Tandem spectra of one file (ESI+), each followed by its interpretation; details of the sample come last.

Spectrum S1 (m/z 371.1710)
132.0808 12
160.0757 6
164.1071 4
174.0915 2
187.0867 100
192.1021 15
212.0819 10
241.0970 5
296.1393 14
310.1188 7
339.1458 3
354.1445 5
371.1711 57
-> Best ion formula, uncertain: C19H23N4O4+. Eluted at 7.7 min.
Peak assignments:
132.0808 C9H10N+
160.0757 C10H10NO+
187.0867 C11H11N2O+
192.1021 C11H14NO2+
212.0819 C12H10N3O+
241.0970 C14H13N2O2+
296.1393 C17H18N3O2+ (C2H5NO2 lost)
310.1188 C17H16N3O3+ (C2H7NO lost)
354.1445 C19H20N3O4+ (NH3 lost)
371.1711 precursor

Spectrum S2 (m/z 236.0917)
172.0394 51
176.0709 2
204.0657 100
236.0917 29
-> Ion formula C12H14NO4+; adduct and structure open. Eluted at 7.7 min.
Peak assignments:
172.0394 C10H6NO2+ (C2H8O2 lost)
204.0657 C11H10NO3+ (CH4O lost)
236.0917 precursor

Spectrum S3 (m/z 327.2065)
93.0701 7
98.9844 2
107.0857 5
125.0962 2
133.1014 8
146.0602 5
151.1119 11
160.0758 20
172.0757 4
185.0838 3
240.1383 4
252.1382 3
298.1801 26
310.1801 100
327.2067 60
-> C20H27N2O2+; most likely C20H26N2O2 as [M+H]+. No structure assigned. Eluted at 7.6 min.
Peak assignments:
93.0701 C7H9+
107.0857 C8H11+
133.1014 C10H13+
146.0602 C9H8NO+
151.1119 C10H15O+
160.0758 C10H10NO+
172.0757 C11H10NO+
298.1801 C19H24NO2+ (CH3N lost)
310.1801 C20H24NO2+ (NH3 lost)
327.2067 precursor

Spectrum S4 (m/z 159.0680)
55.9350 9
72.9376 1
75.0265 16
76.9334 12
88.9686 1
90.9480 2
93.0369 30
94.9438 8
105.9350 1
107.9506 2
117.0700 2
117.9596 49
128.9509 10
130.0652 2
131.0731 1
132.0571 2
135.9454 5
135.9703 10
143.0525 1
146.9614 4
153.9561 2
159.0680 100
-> Unknown. Eluted at 7.8 min.

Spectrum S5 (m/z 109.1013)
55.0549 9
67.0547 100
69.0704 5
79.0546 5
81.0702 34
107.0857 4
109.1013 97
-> Ion formula C8H13+; adduct and structure open. Eluted at 7.8 min.
Peak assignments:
55.0549 C4H7+ (C4H6 lost)
67.0547 C5H7+ (C3H6 lost)
69.0704 C5H9+ (C3H4 lost)
79.0546 C6H7+ (C2H6 lost)
81.0702 C6H9+ (C2H4 lost)
109.1013 precursor

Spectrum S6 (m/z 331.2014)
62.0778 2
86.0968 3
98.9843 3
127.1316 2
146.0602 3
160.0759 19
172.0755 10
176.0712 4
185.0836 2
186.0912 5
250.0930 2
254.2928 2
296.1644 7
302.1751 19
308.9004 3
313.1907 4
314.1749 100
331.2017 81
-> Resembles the [M+NH4]+ spectrum of Piperine (O=C(C=CC=Cc1ccc2c(c1)OCO2)N1CCCCC1, m/z 303.1703); the precursor differs by +C2H4. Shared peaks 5, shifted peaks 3. That gives C19H23NO3 ([M+NH4]+). The scaffold is a hypothesis. Eluted at 7.8 min.
Peak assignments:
146.0602 C9H8NO+
160.0759 C10H10NO+
172.0755 C11H10NO+
186.0912 C12H12NO+
296.1644 C19H22NO2+ (H2O + NH3 lost)
302.1751 C18H24NO3+ (CH3N lost)
314.1749 C19H24NO3+ (NH3 lost)
331.2017 precursor

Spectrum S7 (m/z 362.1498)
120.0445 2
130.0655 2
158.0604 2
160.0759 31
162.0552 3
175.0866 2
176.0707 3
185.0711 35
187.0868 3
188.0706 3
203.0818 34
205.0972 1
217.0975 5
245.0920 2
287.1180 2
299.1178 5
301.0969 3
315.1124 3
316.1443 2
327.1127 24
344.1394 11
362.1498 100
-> C21H20N3O3+; most likely C21H19N3O3 as [M+H]+. No structure assigned. Eluted at 7.5 min.
Peak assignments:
120.0445 C7H6NO+
130.0655 C9H8N+
158.0604 C10H8NO+
160.0759 C10H10NO+
162.0552 C9H8NO2+
175.0866 C10H11N2O+
176.0707 C10H10NO2+
185.0711 C11H9N2O+
187.0868 C11H11N2O+
188.0706 C11H10NO2+
203.0818 C11H11N2O2+
205.0972 C11H13N2O2+
217.0975 C12H13N2O2+
245.0920 C13H13N2O3+
287.1180 C19H15N2O+ (C2H5NO2 lost)
299.1178 C20H15N2O+ (CH5NO2 lost)
301.0969 C19H13N2O2+ (C2H7NO lost)
315.1124 C20H15N2O2+ (CH5NO lost)
316.1443 C20H18N3O+ (CH2O2 lost)
327.1127 C21H15N2O2+ (H2O + NH3 lost)
344.1394 C21H18N3O2+ (H2O lost)
362.1498 precursor
Candidates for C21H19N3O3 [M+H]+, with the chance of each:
0.18 Indole-3-acetyl-L-tryptophan, O=C(Cc1c[nH]c2ccccc12)NC(Cc1c[nH]c2ccccc12)C(=O)O
0.13 O=CN(CCc1c[nH]c2ccc(O)cc12)C(=O)Cc1c[nH]c2ccccc12 (in silico)
0.69 something else

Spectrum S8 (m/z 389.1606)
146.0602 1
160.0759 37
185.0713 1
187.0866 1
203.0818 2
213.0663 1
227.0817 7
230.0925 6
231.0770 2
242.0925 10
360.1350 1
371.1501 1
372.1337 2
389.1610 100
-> C22H21N4O3+; most likely C22H20N4O3 as [M+H]+. No structure assigned. Eluted at 7.5 min.
Peak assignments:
160.0759 C10H10NO+
203.0818 C11H11N2O2+
227.0817 C13H11N2O2+
230.0925 C12H12N3O2+
231.0770 C12H11N2O3+
242.0925 C13H12N3O2+
372.1337 C22H18N3O3+ (NH3 lost)
389.1610 precursor
Candidates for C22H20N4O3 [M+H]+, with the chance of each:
0.19 O=C(NCCc1c[nH]c2ccc(O)cc12)C1=NCCc2c1[nH]c1ccc(O)cc21 (in silico)
0.81 something else

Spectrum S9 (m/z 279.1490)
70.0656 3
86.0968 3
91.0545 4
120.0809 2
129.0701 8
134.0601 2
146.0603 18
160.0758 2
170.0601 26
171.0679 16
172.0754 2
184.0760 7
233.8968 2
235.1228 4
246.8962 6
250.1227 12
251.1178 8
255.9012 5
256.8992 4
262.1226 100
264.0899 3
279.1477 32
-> C18H19N2O+; most likely C18H18N2O as [M+H]+. No structure assigned. Eluted at 7.7 min.
Peak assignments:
129.0701 C10H9+
146.0603 C9H8NO+
170.0601 C11H8NO+
171.0679 C11H9NO+•
184.0760 C12H10NO+ (C6H9N lost)
235.1228 C16H15N2+ (C2H4O lost)
250.1227 C17H16NO+ (CH3N lost)
251.1178 C16H15N2O+ (C2H4 lost)
262.1226 C18H16NO+ (NH3 lost)
279.1477 precursor
Candidates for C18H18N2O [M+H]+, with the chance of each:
0.45 1-benzyl-2,3,4,9-tetrahydro-1H-pyrido[3,4-b]indol-6-ol, Oc1ccc2[nH]c3c(c2c1)CCNC3Cc1ccccc1
0.03 Oc1ccc2[nH]cc(CCNC=Cc3ccccc3)c2c1 (in silico)
0.52 something else

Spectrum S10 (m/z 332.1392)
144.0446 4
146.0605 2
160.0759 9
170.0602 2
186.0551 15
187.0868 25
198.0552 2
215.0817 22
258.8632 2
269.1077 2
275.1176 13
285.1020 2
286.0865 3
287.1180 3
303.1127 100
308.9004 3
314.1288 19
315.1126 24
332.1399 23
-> C20H18N3O2+; most likely C20H17N3O2 as [M+H]+. No structure assigned. Likely class: Harmala alkaloids. Eluted at 7.7 min.
Peak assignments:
144.0446 C9H6NO+
160.0759 C10H10NO+
186.0551 C11H8NO2+
187.0868 C11H11N2O+
215.0817 C12H11N2O2+
275.1176 C18H15N2O+ (C2H3NO lost)
303.1127 C19H15N2O2+ (CH3N lost)
314.1288 C20H16N3O+ (H2O lost)
315.1126 C20H15N2O2+ (NH3 lost)
332.1399 precursor
Candidates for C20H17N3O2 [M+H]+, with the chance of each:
0.07 O=CN(CCc1c[nH]c2ccccc12)C(=O)c1cc2ccccc2[nH]1
0.07 O=C(c1c[nH]c2ccccc12)C1NCCc2c1[nH]c1ccc(O)cc21 (in silico)
0.86 something else

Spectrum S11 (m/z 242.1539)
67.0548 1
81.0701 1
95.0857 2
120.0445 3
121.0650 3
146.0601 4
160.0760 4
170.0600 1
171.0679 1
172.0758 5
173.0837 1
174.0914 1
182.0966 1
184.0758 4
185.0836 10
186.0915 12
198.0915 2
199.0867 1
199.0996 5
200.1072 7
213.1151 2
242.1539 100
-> Level 4: C16H20NO+. Eluted at 7.6 min.
Peak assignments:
67.0548 C5H7+
81.0701 C6H9+
95.0857 C7H11+
120.0445 C7H6NO+
121.0650 C8H9O+
146.0601 C9H8NO+ (C7H12 lost)
160.0760 C10H10NO+ (C6H10 lost)
170.0600 C11H8NO+ (C5H12 lost)
172.0758 C11H10NO+ (C5H10 lost)
174.0914 C11H12NO+ (C5H8 lost)
182.0966 C13H12N+ (C3H8O lost)
184.0758 C12H10NO+ (C4H10 lost)
185.0836 C12H11NO+•
186.0915 C12H12NO+ (C4H8 lost)
198.0915 C13H12NO+ (C3H8 lost)
199.0996 C13H13NO+•
200.1072 C13H14NO+ (C3H6 lost)
213.1151 C14H15NO+•
242.1539 precursor

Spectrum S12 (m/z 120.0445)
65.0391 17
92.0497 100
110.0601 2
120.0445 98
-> 2-Aminobenzoic acid, Nc1ccccc1C(=O)O; C7H7NO2, [M+H-H2O]+. No standard was run. Eluted at 7.6 min.
Peak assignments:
65.0391 C5H5+ (C2HNO lost)
92.0497 C6H6N+ (CO lost)
120.0445 precursor
Candidates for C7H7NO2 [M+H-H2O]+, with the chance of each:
0.93 2-Aminobenzoic acid, Nc1ccccc1C(=O)O
0.07 something else

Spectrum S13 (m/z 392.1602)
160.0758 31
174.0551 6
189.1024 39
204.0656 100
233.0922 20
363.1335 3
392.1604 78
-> C22H22N3O4+; most likely C22H21N3O4 as [M+H]+. No structure assigned. Likely class: Indoles and derivatives. Eluted at 7.7 min.
Peak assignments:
160.0758 C10H10NO+
174.0551 C10H8NO2+
189.1024 C11H13N2O+
204.0656 C11H10NO3+
233.0922 C12H13N2O3+
392.1604 precursor

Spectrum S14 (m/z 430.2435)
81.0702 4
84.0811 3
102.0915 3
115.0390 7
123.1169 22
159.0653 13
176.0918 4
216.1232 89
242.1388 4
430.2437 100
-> Ion formula C21H36NO8+; adduct and structure open. Eluted at 7.7 min.
Peak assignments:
81.0702 C6H9+
115.0390 C5H7O3+
123.1169 C9H15+
159.0653 C7H11O4+
176.0918 C7H14NO4+
216.1232 C10H18NO4+
242.1388 C12H20NO4+
430.2437 precursor

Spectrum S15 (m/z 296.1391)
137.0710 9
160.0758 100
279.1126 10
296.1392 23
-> C17H18N3O2+; most likely C17H17N3O2 as [M+H]+. No structure assigned. Eluted at 7.7 min.
Peak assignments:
137.0710 C7H9N2O+
160.0758 C10H10NO+
279.1126 C17H15N2O2+ (NH3 lost)
296.1392 precursor

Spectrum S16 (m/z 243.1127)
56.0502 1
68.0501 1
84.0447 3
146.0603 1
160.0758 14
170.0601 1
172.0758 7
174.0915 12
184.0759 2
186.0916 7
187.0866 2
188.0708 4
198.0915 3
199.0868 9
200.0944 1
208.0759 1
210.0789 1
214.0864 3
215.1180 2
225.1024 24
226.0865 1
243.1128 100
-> Ion formula C14H15N2O2+; adduct and structure open. Eluted at 7.4 min.
Peak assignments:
84.0447 C4H6NO+
160.0758 C10H10NO+ (C4H5NO lost)
172.0758 C11H10NO+ (C3H5NO lost)
174.0915 C11H12NO+ (C3H3NO lost)
184.0759 C12H10NO+ (C2H5NO lost)
186.0916 C12H12NO+ (C2H3NO lost)
187.0866 C11H11N2O+ (C3H4O lost)
188.0708 C11H10NO2+ (C3H5N lost)
198.0915 C13H12NO+ (CH3NO lost)
199.0868 C12H11N2O+ (C2H4O lost)
214.0864 C13H12NO2+ (CH3N lost)
215.1180 C13H15N2O+ (CO lost)
225.1024 C14H13N2O+ (H2O lost)
226.0865 C14H12NO2+ (NH3 lost)
243.1128 precursor

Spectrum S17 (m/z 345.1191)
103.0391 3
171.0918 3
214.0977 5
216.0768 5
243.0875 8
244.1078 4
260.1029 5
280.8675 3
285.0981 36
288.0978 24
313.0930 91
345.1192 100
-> C16H17N4O5+; most likely C16H16N4O5 as [M+H]+. No structure assigned. Likely class: Pteridines and derivatives. Eluted at 7.6 min.
Peak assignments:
214.0977 C12H12N3O+
216.0768 C11H10N3O2+
243.0875 C12H11N4O2+
244.1078 C13H14N3O2+
260.1029 C13H14N3O3+ (C3H3NO2 lost)
285.0981 C14H13N4O3+ (C2H4O2 lost)
288.0978 C14H14N3O4+ (C2H3NO lost)
313.0930 C15H13N4O4+ (CH4O lost)
345.1192 precursor

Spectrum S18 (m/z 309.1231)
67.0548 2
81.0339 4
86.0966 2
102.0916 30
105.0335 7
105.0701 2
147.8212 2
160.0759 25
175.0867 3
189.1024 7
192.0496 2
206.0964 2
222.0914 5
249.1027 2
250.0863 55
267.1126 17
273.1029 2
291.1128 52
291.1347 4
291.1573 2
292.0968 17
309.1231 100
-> Ion formula C18H17N2O3+; adduct and structure open. Eluted at 7.4 min.
Peak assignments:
81.0339 C5H5O+
105.0335 C7H5O+
160.0759 C10H10NO+
175.0867 C10H11N2O+
189.1024 C11H13N2O+
222.0914 C15H12NO+ (C3H5NO2 lost)
249.1027 C16H13N2O+ (C2H4O2 lost)
250.0863 C16H12NO2+ (C2H5NO lost)
267.1126 C16H15N2O2+ (C2H2O lost)
291.1128 C18H15N2O2+ (H2O lost)
292.0968 C18H14NO3+ (NH3 lost)
309.1231 precursor

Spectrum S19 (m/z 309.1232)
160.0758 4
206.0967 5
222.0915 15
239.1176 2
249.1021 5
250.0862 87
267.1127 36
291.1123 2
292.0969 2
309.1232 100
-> Ion formula C18H17N2O3+; adduct and structure open. Eluted at 7.9 min.
Peak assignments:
160.0758 C10H10NO+
206.0967 C15H12N+
222.0915 C15H12NO+ (C3H5NO2 lost)
249.1021 C16H13N2O+ (C2H4O2 lost)
250.0862 C16H12NO2+ (C2H5NO lost)
267.1127 C16H15N2O2+ (C2H2O lost)
309.1232 precursor

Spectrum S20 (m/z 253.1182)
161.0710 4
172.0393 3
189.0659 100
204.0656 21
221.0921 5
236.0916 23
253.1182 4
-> Ion formula C12H17N2O4+; adduct and structure open. Eluted at 7.7 min.
Peak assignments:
189.0659 C10H9N2O2+ (C2H8O2 lost)
204.0656 C11H10NO3+ (CH7NO lost)
221.0921 C11H13N2O3+ (CH4O lost)
236.0916 C12H14NO4+ (NH3 lost)
253.1182 precursor

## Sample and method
Sample origin: Caenorhabditis elegans
Mass spectrometer: Q Exactive HF
Genotype: wild type
Method: positive mode, MS2 top10
Material: worm body (endo-metabolome)
Strain: N2 (wild type)
Study: Serotonin biosynthesis and metabolism in C. elegans
